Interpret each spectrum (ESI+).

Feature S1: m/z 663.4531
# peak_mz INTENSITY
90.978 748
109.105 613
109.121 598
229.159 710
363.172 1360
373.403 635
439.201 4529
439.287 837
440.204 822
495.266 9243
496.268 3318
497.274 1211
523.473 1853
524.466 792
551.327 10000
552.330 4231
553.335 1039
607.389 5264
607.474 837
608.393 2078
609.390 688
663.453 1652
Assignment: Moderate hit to Tris(2,4-di-tert-butylphenyl)phosphate, CC(C)(C)c1ccc(OP(=O)(Oc2ccc(C(C)(C)C)cc2C(C)(C)C)Oc2ccc(C(C)(C)C)cc2C(C)(C)C)c(C(C)(C)C)c1; C42H63O4P as [M+H]+. The formula is firmer than the structure. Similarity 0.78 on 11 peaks. Elutes at 13.1 min.
Annotated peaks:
  663.453: C42H64O4P+ precursor
  607.389: C38H56O4P+ (loss of C4H8)
  551.327: C34H48O4P+
  495.266: C30H40O4P+
  439.201: C26H32O4P+

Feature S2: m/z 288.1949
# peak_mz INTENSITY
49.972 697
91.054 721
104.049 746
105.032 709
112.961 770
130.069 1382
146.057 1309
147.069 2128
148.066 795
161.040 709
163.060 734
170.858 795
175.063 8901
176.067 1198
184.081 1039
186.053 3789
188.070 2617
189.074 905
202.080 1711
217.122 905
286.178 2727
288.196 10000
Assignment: The ion is C18H26NO2+. Likely class: Quinolines and derivatives. Estimated probability 0.94. Elutes at 11.3 min.
Annotated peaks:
  288.196: C18H26NO2+ precursor
  217.122: C14H17O2+ (loss of C4H9N)
  188.070: C11H10NO2+
  105.032: C7H5O+
  104.049: C7H6N+
  91.054: C7H7+

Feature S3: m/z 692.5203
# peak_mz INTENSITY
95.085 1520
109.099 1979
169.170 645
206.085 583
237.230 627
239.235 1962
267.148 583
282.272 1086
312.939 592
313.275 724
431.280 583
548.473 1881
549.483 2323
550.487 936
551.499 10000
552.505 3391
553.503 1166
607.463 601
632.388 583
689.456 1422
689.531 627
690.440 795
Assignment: Lipid: PE 32:0 (C37H74NO8P, [M+H]+). Elutes at 9.5 min.
Annotated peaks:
  607.463: C33H68O7P+ (loss of C4H7NO)
  551.499: C35H67O4+
  549.483: C35H65O4+
  239.235: C16H31O+
  95.085: C7H11+

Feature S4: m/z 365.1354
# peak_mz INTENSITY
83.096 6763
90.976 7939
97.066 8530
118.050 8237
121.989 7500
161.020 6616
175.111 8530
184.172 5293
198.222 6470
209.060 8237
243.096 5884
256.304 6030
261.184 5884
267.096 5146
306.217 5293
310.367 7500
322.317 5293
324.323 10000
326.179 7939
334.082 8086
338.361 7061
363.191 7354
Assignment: Unknown. Elutes at 12.9 min.

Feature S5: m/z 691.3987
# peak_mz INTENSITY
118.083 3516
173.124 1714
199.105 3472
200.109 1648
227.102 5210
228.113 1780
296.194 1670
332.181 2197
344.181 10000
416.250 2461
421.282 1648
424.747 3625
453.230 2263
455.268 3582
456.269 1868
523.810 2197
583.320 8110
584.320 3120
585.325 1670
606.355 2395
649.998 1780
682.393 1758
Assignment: Ion C39H48FN10O+; neutral C39H47FN10O, RDBE 21; structure open. Elutes at 4.7 min.
Annotated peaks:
  583.320: C37H39N6O+
  416.250: C27H31FN3+
  344.181: C24H23FN+
  332.181: C23H23FN+
  296.194: C11H22N9O+
  227.102: C11H11N6+

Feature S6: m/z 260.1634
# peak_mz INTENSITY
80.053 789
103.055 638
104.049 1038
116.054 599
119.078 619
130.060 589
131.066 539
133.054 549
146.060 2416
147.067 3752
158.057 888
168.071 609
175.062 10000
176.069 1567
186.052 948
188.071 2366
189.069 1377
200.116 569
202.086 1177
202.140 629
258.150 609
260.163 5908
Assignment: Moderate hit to 2-heptyl-3-hydroxy-4(1H)-Quinolone, CCCCCCCc1[nH]c2ccccc2c(=O)c1O; C16H21NO2 as [M+H]+. The formula is firmer than the structure. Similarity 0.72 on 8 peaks. Elutes at 12.5 min.
Annotated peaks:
  260.163: C16H22NO2+ precursor
  202.086: C12H12NO2+ (loss of C4H10)
  188.071: C11H10NO2+ (loss of C5H12)
  176.069: C10H10NO2+ (loss of C6H12)
  146.060: C9H8NO+
  104.049: C7H6N+

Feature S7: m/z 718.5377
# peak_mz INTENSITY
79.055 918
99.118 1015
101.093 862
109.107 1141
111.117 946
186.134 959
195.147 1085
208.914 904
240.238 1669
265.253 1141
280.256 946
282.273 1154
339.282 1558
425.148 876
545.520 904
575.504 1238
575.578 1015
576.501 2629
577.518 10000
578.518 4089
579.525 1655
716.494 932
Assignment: PE 34:1, C39H76NO8P, [M+H]+; phosphatidylethanolamine by its class-specific fragments. Elutes at 10.4 min.
Annotated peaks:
  577.518: C37H69O4+
  575.504: C37H67O4+
  265.253: C18H33O+
  111.117: C8H15+
  79.055: C6H7+

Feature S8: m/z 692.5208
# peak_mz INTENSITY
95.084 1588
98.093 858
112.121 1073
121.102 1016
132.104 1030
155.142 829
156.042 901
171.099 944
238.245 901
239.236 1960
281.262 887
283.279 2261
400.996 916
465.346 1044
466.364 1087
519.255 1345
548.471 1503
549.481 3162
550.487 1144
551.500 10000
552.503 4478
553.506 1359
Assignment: phosphatidylethanolamine; PE 32:0; C37H74NO8P; [M+H]+. Elutes at 8.5 min.
Annotated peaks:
  551.500: C35H67O4+
  466.364: C24H53NO5P+
  239.236: C16H31O+
  156.042: C3H11NO4P+
  155.142: C10H19O+
  121.102: C9H13+
  95.084: C7H11+

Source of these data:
Species: Staphylococcus aureus
MS platform: maXis
Preparation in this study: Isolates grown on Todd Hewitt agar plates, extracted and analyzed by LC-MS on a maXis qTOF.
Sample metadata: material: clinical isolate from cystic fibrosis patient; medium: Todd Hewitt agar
Dataset: CF Strains Todd Hewitt Agar
MassIVE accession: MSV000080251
